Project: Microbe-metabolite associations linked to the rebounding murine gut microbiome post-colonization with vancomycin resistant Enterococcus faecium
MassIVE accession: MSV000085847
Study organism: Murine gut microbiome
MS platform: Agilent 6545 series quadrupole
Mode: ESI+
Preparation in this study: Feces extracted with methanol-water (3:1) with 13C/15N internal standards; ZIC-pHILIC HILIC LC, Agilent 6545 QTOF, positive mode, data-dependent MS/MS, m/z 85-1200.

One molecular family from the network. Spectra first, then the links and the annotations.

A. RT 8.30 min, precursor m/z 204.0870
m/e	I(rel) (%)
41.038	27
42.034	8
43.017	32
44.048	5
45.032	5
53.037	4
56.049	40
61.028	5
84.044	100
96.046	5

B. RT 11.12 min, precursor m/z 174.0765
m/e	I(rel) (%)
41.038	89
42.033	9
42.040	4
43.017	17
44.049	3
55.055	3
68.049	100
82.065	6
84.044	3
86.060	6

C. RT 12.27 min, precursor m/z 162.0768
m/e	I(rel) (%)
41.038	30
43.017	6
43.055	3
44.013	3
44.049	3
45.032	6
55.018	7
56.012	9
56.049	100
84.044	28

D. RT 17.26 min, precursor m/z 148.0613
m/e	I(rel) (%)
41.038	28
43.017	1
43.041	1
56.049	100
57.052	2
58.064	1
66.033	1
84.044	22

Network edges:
D to C: +14.015, +CH2
C to B: +12.000, +C
C to A: +42.010, +C2H2O

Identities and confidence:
D: Best structure, with high confidence: glutamic acid, NC(CCC(=O)O)C(=O)O (C5H9NO4, [M+H]+). Likely class: Carboxylic acids and derivatives.
C: C6H12NO4+; most likely C6H11NO4 as [M+H]+. No structure assigned.
B: C7H12NO4+; most likely C7H11NO4 as [M+H]+. No structure assigned.
A: Ion formula C8H14NO5+; adduct and structure open. Estimated probability 0.99.
